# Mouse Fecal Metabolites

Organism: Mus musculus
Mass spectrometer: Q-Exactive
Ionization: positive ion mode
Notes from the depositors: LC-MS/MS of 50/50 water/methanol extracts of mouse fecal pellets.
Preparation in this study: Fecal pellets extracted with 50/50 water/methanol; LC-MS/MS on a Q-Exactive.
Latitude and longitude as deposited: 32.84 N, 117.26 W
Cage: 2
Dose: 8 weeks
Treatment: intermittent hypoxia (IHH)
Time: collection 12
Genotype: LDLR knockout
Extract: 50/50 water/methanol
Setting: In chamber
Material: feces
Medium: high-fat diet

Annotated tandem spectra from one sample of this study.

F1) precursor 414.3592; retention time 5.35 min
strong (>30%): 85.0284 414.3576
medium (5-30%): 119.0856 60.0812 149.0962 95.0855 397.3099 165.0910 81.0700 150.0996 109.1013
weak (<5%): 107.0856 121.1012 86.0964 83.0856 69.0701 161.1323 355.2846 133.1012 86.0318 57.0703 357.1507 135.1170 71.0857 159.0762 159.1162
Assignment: Fragments are those of a acylcarnitine. Mass fits CAR 17:0, C24H47NO4, as [M+H]+.
Fragment ions: 60.0812 C3H10N+; 69.0701 C5H9+; 81.0700 C6H9+; 83.0856 C6H11+; 85.0284 C4H5O2+; 86.0964 C5H12N+; 95.0855 C7H11+; 107.0856 C8H11+; 109.1013 C8H13+; 119.0856 C9H11+; 121.1012 C9H13+; 133.1012 C10H13+; 149.0962 C10H13O+; 161.1323 C12H17+; 165.0910 C10H13O2+; 355.2846 C21H39O4+ (loss of C3H9N); 414.3576 C24H48NO4+ precursor

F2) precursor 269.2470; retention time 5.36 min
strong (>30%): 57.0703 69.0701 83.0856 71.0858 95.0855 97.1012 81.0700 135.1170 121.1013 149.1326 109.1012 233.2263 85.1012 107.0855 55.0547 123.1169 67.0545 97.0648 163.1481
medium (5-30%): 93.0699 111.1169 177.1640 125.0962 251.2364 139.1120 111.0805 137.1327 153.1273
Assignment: Ion formula C17H33O2+; adduct and structure open. Likely class: Fatty Acyls. Confidence 1.00.
Fragment ions: 55.0547 C4H7+; 57.0703 C4H9+; 67.0545 C5H7+; 69.0701 C5H9+; 71.0858 C5H11+ (loss of C12H22O2); 81.0700 C6H9+ (loss of C11H24O2); 83.0856 C6H11+ (loss of C11H22O2); 85.1012 C6H13+ (loss of C11H20O2); 93.0699 C7H9+ (loss of C10H24O2); 95.0855 C7H11+ (loss of C10H22O2); 97.0648 C6H9O+ (loss of C11H24O); 97.1012 C7H13+ (loss of C10H20O2); 107.0855 C8H11+ (loss of C9H22O2); 109.1012 C8H13+ (loss of C9H20O2); 111.0805 C7H11O+ (loss of C10H22O); 111.1169 C8H15+ (loss of C9H18O2); 121.1013 C9H13+ (loss of C8H20O2); 123.1169 C9H15+ (loss of C8H18O2); 125.0962 C8H13O+ (loss of C9H20O); 135.1170 C10H15+ (loss of C7H18O2); 137.1327 C10H17+ (loss of C7H16O2); 139.1120 C9H15O+ (loss of C8H18O); 153.1273 C10H17O+ (loss of C7H16O); 233.2263 C17H29+ (loss of 2 H2O); 251.2364 C17H31O+ (loss of H2O)
Chance of each structure for C17H34O3 [M+H-H2O]+: 0.07 methyl 7-hydroxyhexadecanoate, CCCCCCCCCC(O)CCCCCC(=O)OC; 0.07 methyl 10-hydroxyhexadecanoate, CCCCCCC(O)CCCCCCCCC(=O)OC; 0.06 methyl 8-hydroxyhexadecanoate, CCCCCCCCC(O)CCCCCCC(=O)OC; 0.05 methyl 6-hydroxyhexadecanoate, CCCCCCCCCCC(O)CCCCC(=O)OC; 0.03 methyl 9-hydroxyhexadecanoate, CCCCCCCC(O)CCCCCCCC(=O)OC; 0.72 something else

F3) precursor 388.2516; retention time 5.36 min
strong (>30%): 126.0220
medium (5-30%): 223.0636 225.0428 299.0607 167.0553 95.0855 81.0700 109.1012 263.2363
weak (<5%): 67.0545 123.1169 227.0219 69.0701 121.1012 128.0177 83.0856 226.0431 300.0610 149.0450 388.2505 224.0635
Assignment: Level 3: C20H37NO4S | [M+H]+ | FA 18:2 amide of taurine or isomer.
Fragment ions: 81.0700 C6H9+; 83.0856 C6H11+; 95.0855 C7H11+; 109.1012 C8H13+; 121.1012 C9H13+; 123.1169 C9H15+; 126.0220 C2H8NO3S+; 128.0177 C5H6NOS+; 263.2363 C18H31O+ (loss of C2H7NO3S); 388.2505 C20H38NO4S+ precursor
